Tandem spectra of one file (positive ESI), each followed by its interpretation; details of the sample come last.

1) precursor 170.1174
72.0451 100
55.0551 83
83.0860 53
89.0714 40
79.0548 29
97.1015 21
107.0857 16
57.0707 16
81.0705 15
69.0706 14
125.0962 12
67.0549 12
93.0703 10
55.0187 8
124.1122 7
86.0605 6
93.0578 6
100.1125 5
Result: The ion is C9H16NO2+. Eluted at 244 s. Collision energy 55.
Assigned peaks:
125.0962 = C8H13O+ (loss of CH3NO)
124.1122 = C8H14N+ (loss of CH2O2)
107.0857 = C8H11+ (loss of CH5NO2)
100.1125 = C6H14N+ (loss of C3H2O2)
97.1015 = C7H13+ (loss of C2H3NO2)
93.0703 = C7H9+ (loss of C2H7NO2)
86.0605 = C4H8NO+ (loss of C5H8O)
83.0860 = C6H11+ (loss of C3H5NO2)
81.0705 = C6H9+ (loss of C3H7NO2)
79.0548 = C6H7+ (loss of C3H9NO2)
72.0451 = C3H6NO+ (loss of C6H10O)
69.0706 = C5H9+ (loss of C4H7NO2)
67.0549 = C5H7+ (loss of C4H9NO2)
57.0707 = C4H9+ (loss of C5H7NO2)
55.0551 = C4H7+ (loss of C5H9NO2)
55.0187 = C3H3O+ (loss of C6H13NO)

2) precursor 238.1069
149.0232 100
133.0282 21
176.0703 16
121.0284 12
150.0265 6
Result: The ion is C12H16NO4+. Eluted at 245 s. Collision energy 55.
Assigned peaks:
176.0703 = C10H10NO2+ (loss of C2H6O2)
149.0232 = C8H5O3+ (loss of C4H11NO)
133.0282 = C8H5O2+ (loss of C4H11NO2)
121.0284 = C7H5O2+ (loss of C5H11NO2)

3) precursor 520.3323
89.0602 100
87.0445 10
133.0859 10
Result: [M+NH4]+ of C22H46O12: undecaethylene glycol, OCCOCCOCCOCCOCCOCCOCCOCCOCCOCCOCCO. Eluted at 247 s. Collision energy 55.
Assigned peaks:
133.0859 = C6H13O3+ from *CCOCCOCCO
89.0602 = C4H9O2+ from *CCOCCO
87.0445 = C4H7O2+
Candidates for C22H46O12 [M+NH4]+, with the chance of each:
undecaethylene glycol, OCCOCCOCCOCCOCCOCCOCCOCCOCCOCCOCCO: 94%
not listed: 6%

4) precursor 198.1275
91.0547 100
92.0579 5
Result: The ion is C14H16N+. Class: Benzene and substituted derivatives. Eluted at 251 s. Collision energy 55.
Assigned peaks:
91.0547 = C7H7+ (loss of C7H9N)

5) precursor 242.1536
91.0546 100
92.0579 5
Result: The ion is C16H20NO+. Eluted at 253 s. Collision energy 55.
Assigned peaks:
91.0546 = C7H7+ (loss of C9H13NO)

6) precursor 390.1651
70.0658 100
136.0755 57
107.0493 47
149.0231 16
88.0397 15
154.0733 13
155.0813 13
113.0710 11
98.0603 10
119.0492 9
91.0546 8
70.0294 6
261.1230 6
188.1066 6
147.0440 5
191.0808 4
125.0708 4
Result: Likely formula C19H23N3O6 ([M+H]+, ion C19H24N3O6+). Eluted at 264 s. Collision energy 55.
Assigned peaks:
261.1230 = C14H17N2O3+ (loss of C5H7NO3)
191.0808 = C10H11N2O2+ (loss of C9H13NO4)
188.1066 = C12H14NO+
155.0813 = C7H11N2O2+
154.0733 = C7H10N2O2+•
149.0231 = C8H5O3+
147.0440 = C9H7O2+
136.0755 = C8H10NO+
125.0708 = C6H9N2O+
119.0492 = C8H7O+
113.0710 = C5H9N2O+
107.0493 = C7H7O+
98.0603 = C5H8NO+
91.0546 = C7H7+
88.0397 = C3H6NO2+
70.0658 = C4H8N+
70.0294 = C3H4NO+

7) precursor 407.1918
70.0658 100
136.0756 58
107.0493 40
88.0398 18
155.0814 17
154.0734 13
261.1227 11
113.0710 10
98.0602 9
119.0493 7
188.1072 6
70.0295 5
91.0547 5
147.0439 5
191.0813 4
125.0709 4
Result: The ion is C19H27N4O6+. This ion alone may not settle the call. Eluted at 266 s. Collision energy 55.
Assigned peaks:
191.0813 = C10H11N2O2+
188.1072 = C12H14NO+
155.0814 = C7H11N2O2+
154.0734 = C7H10N2O2+•
147.0439 = C9H7O2+
136.0756 = C8H10NO+
125.0709 = C6H9N2O+
119.0493 = C8H7O+
113.0710 = C5H9N2O+
107.0493 = C7H7O+
98.0602 = C5H8NO+
91.0547 = C7H7+
88.0398 = C3H6NO2+
70.0658 = C4H8N+
70.0295 = C3H4NO+

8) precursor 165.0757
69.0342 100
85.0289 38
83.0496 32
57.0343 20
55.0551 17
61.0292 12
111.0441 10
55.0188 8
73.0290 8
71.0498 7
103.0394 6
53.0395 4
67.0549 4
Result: The ion is C6H13O5+. Eluted at 293 s. Collision energy 55.
Assigned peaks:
111.0441 = C6H7O2+ (loss of 3 H2O)
103.0394 = C4H7O3+ (loss of C2H6O2)
85.0289 = C4H5O2+ (loss of C2H8O3)
83.0496 = C5H7O+ (loss of CH6O4)
73.0290 = C3H5O2+ (loss of C3H8O3)
71.0498 = C4H7O+ (loss of C2H6O4)
69.0342 = C4H5O+ (loss of C2H8O4)
67.0549 = C5H7+ (loss of CH6O5)
61.0292 = C2H5O2+ (loss of C4H8O3)
57.0343 = C3H5O+ (loss of C3H8O4)
55.0551 = C4H7+ (loss of C2H6O5)
55.0188 = C3H3O+ (loss of C3H10O4)
53.0395 = C4H5+ (loss of C2H8O5)
Candidates, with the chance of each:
Mannitol, OCC(O)C(O)C(O)C(O)CO as [M+H-H2O]+: 30%
1,5-anhydro-glucitol, OCC1OCC(O)C(O)C1O as [M+H]+: 8%
2-(hydroxymethyl)pentane-1,2,3,4,5-pentol, OCC(O)C(O)C(O)(CO)CO as [M+H-H2O]+: 4%
OCC(O)C(O)C(O)CC(O)O as [M+H-H2O]+ (in silico): 3%
not listed: 55%

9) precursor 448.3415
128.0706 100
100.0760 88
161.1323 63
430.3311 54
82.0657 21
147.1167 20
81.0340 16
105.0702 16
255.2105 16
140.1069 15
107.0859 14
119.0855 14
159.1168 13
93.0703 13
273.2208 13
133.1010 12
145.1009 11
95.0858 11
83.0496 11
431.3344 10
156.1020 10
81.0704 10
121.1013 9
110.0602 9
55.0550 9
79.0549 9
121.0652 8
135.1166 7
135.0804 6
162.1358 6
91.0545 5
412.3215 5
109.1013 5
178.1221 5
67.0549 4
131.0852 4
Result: The ion is C27H46NO4+. Eluted at 295 s. Collision energy 55.
Assigned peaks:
430.3311 = C27H44NO3+ (loss of H2O)
412.3215 = C27H42NO2+ (loss of 2 H2O)
273.2208 = C19H29O+ (loss of C8H17NO3)
255.2105 = C19H27+ (loss of C8H19NO4)
178.1221 = C11H16NO+
161.1323 = C12H17+
159.1168 = C12H15+
156.1020 = C8H14NO2+
147.1167 = C11H15+
145.1009 = C11H13+
140.1069 = C8H14NO+
135.1166 = C10H15+
135.0804 = C9H11O+
133.1010 = C10H13+
131.0852 = C10H11+
128.0706 = C6H10NO2+
121.1013 = C9H13+
121.0652 = C8H9O+
119.0855 = C9H11+
110.0602 = C6H8NO+
109.1013 = C8H13+
107.0859 = C8H11+
105.0702 = C8H9+
100.0760 = C5H10NO+
95.0858 = C7H11+
93.0703 = C7H9+
91.0545 = C7H7+
83.0496 = C5H7O+
82.0657 = C5H8N+
81.0704 = C6H9+
81.0340 = C5H5O+
79.0549 = C6H7+
67.0549 = C5H7+
55.0550 = C4H7+

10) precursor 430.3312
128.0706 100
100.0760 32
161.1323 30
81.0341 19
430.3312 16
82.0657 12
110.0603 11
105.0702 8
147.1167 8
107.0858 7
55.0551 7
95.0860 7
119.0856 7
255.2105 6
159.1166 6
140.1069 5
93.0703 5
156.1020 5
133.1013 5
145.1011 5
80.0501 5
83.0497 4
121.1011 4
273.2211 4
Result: Likely formula C27H43NO3 ([M+H]+, ion C27H44NO3+). Eluted at 306 s. Collision energy 55.
Assigned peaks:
430.3312 = C27H44NO3+ precursor
273.2211 = C19H29O+ (loss of C8H15NO2)
255.2105 = C19H27+ (loss of C8H17NO3)
161.1323 = C12H17+
159.1166 = C12H15+
156.1020 = C8H14NO2+
147.1167 = C11H15+
145.1011 = C11H13+
140.1069 = C8H14NO+
133.1013 = C10H13+
128.0706 = C6H10NO2+
121.1011 = C9H13+
119.0856 = C9H11+
110.0603 = C6H8NO+
107.0858 = C8H11+
105.0702 = C8H9+
100.0760 = C5H10NO+
95.0860 = C7H11+
93.0703 = C7H9+
83.0497 = C5H7O+
82.0657 = C5H8N+
81.0341 = C5H5O+
80.0501 = C5H6N+
55.0551 = C4H7+

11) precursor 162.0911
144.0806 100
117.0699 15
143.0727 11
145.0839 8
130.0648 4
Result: Likely formula C10H11NO ([M+H]+, ion C10H12NO+). Eluted at 326 s. Collision energy 55.
Assigned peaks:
144.0806 = C10H10N+ (loss of H2O)
143.0727 = C10H9N+•
130.0648 = C9H8N+ (loss of CH4O)
117.0699 = C9H9+ (loss of CH3NO)
Candidates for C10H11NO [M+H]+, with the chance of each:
Indole-3-ethanol, OCCc1c[nH]c2ccccc12: 32%
2-(2H-isoindol-5-yl)ethanol, OCCc1ccc2c[nH]cc2c1: 3%
not listed: 65%

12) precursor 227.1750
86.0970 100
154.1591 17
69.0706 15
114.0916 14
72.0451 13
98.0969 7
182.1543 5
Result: Likely formula C12H22N2O2 ([M+H]+, ion C12H23N2O2+). Class: Carboxylic acids and derivatives. Eluted at 330 s. Collision energy 55.
Assigned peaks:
182.1543 = C11H20NO+ (loss of CH3NO)
154.1591 = C10H20N+ (loss of C2H3NO2)
114.0916 = C6H12NO+ (loss of C6H11NO)
98.0969 = C6H12N+ (loss of C6H11NO2)
86.0970 = C5H12N+ (loss of C7H11NO2)
72.0451 = C3H6NO+ (loss of C9H17NO)
69.0706 = C5H9+ (loss of C7H14N2O2)
Candidates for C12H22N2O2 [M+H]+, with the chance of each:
Cyclo(L-leucyl-leucyl), CC(C)CC1NC(=O)C(CC(C)C)NC1=O: 51%
Cyclo-(Leu-Ile), CCC(C)C1N=C(O)C(CC(C)C)N=C1O: 4%
not listed: 45%

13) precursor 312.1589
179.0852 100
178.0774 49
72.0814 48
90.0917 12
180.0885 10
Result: Likely formula C19H21NO3 ([M+H]+, ion C19H22NO3+). Eluted at 342 s. Collision energy 55.
Assigned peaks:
179.0852 = C14H11+ (loss of C5H11NO3)
178.0774 = C14H10+•
90.0917 = C4H12NO+
72.0814 = C4H10N+

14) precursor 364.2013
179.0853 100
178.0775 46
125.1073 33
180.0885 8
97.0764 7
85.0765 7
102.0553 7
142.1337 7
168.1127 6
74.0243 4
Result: Ion formula probably C22H26N3O2+. Eluted at 347 s. Collision energy 55.
Assigned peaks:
179.0853 = C14H11+ (loss of C8H15N3O2)
178.0775 = C14H10+•
168.1127 = C8H14N3O+ (loss of C14H12O)
142.1337 = C7H16N3+
125.1073 = C7H13N2+
102.0553 = C4H8NO2+
97.0764 = C5H9N2+
85.0765 = C4H9N2+
74.0243 = C2H4NO2+

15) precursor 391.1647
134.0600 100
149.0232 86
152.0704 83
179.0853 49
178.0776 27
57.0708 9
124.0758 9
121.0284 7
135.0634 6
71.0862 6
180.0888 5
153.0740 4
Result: Ion formula probably C23H23N2O4+. Eluted at 352 s. Collision energy 55.
Assigned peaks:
179.0853 = C14H11+
178.0776 = C14H10+•
152.0704 = C8H10NO2+
149.0232 = C8H5O3+
134.0600 = C8H8NO+
124.0758 = C7H10NO+
121.0284 = C7H5O2+
71.0862 = C5H11+
57.0708 = C4H9+
Candidates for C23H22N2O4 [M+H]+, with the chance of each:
Cc1ncc(CO)c(CNC(=O)OCC2c3ccccc3-c3ccccc32)c1O (in silico): 13%
not listed: 87%

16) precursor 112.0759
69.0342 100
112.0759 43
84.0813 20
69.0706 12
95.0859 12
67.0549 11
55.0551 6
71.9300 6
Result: The ion is C6H10NO+. Eluted at 356 s. Collision energy 55.
Assigned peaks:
112.0759 = C6H10NO+ precursor
84.0813 = C5H10N+ (loss of CO)
69.0706 = C5H9+ (loss of HNCO)
69.0342 = C4H5O+ (loss of C2H5N)
67.0549 = C5H7+ (loss of CH3NO)
55.0551 = C4H7+ (loss of C2H3NO)

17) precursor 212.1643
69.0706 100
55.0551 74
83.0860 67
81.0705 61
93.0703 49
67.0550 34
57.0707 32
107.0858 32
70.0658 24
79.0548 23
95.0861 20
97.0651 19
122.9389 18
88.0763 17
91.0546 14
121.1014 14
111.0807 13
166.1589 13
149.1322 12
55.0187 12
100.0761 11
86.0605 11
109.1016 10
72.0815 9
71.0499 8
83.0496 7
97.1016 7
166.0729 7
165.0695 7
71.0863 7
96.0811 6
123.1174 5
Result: The ion is C12H22NO2+. Eluted at 362 s. Collision energy 55.
Assigned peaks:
166.1589 = C11H20N+ (loss of CH2O2)
149.1322 = C11H17+ (loss of CH5NO2)
123.1174 = C9H15+ (loss of C3H7NO2)
121.1014 = C9H13+ (loss of C3H9NO2)
111.0807 = C7H11O+ (loss of C5H11NO)
109.1016 = C8H13+ (loss of C4H9NO2)
107.0858 = C8H11+ (loss of C4H11NO2)
100.0761 = C5H10NO+ (loss of C7H12O)
97.1016 = C7H13+ (loss of C5H9NO2)
97.0651 = C6H9O+ (loss of C6H13NO)
96.0811 = C6H10N+ (loss of C6H12O2)
95.0861 = C7H11+ (loss of C5H11NO2)
93.0703 = C7H9+ (loss of C5H13NO2)
91.0546 = C7H7+ (loss of C5H15NO2)
88.0763 = C4H10NO+ (loss of C8H12O)
86.0605 = C4H8NO+ (loss of C8H14O)
83.0860 = C6H11+ (loss of C6H11NO2)
83.0496 = C5H7O+ (loss of C7H15NO)
81.0705 = C6H9+ (loss of C6H13NO2)
79.0548 = C6H7+ (loss of C6H15NO2)
72.0815 = C4H10N+ (loss of C8H12O2)
71.0863 = C5H11+ (loss of C7H11NO2)
71.0499 = C4H7O+ (loss of C8H15NO)
70.0658 = C4H8N+ (loss of C8H14O2)
69.0706 = C5H9+ (loss of C7H13NO2)
67.0550 = C5H7+ (loss of C7H15NO2)
57.0707 = C4H9+ (loss of C8H13NO2)
55.0551 = C4H7+ (loss of C8H15NO2)
55.0187 = C3H3O+ (loss of C9H19NO)
Candidates, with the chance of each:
12-amino-12-oxododecanoic acid, NC(=O)CCCCCCCCCCC(=O)O as [M+H-H2O]+ (in silico): 6%
azacyclotridecane-2,13-dione, O=C1CCCCCCCCCCC(=O)N1 as [M+H]+: 6%
not listed: 88%

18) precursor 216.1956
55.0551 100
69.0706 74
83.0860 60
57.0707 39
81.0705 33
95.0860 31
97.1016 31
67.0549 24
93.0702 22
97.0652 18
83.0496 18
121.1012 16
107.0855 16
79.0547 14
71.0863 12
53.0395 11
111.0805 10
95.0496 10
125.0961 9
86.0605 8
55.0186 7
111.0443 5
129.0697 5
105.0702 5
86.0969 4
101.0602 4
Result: The ion is C12H26NO2+. Eluted at 371 s. Collision energy 55.
Assigned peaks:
121.1012 = C9H13+ (loss of C3H13NO2)
111.0805 = C7H11O+ (loss of C5H15NO)
107.0855 = C8H11+ (loss of C4H15NO2)
105.0702 = C8H9+ (loss of C4H17NO2)
101.0602 = C5H9O2+ (loss of C7H17N)
97.1016 = C7H13+ (loss of C5H13NO2)
97.0652 = C6H9O+ (loss of C6H17NO)
95.0860 = C7H11+ (loss of C5H15NO2)
95.0496 = C6H7O+ (loss of C6H19NO)
93.0702 = C7H9+ (loss of C5H17NO2)
86.0969 = C5H12N+ (loss of C7H14O2)
86.0605 = C4H8NO+ (loss of C8H18O)
83.0860 = C6H11+ (loss of C6H15NO2)
83.0496 = C5H7O+ (loss of C7H19NO)
81.0705 = C6H9+ (loss of C6H17NO2)
79.0547 = C6H7+ (loss of C6H19NO2)
71.0863 = C5H11+ (loss of C7H15NO2)
69.0706 = C5H9+ (loss of C7H17NO2)
67.0549 = C5H7+ (loss of C7H19NO2)
57.0707 = C4H9+ (loss of C8H17NO2)
55.0551 = C4H7+ (loss of C8H19NO2)
55.0186 = C3H3O+ (loss of C9H23NO)
53.0395 = C4H5+ (loss of C8H21NO2)

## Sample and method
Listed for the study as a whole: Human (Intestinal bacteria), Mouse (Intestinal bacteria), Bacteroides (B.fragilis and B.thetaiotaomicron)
Mass spectrometer: Thermo Q-Exactive HF
Study design: Stable isotope-resolved metabolomics of polyamine biosynthesis by gut microbes. Fecal microbes from healthy humans and mice, and single Bacteroides strains, were incubated anaerobically with 13C-labelled inulin. Human and mouse microbiomes are compared.
Preparation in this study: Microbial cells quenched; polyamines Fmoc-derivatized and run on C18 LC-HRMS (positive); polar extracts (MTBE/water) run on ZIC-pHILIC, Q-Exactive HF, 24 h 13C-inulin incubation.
This injection: method: Fmoc-derivatization-LC-HRMS; treatment: 13C-labelled inulin tracer; time: 24 h; material: culture medium supernatant
Title: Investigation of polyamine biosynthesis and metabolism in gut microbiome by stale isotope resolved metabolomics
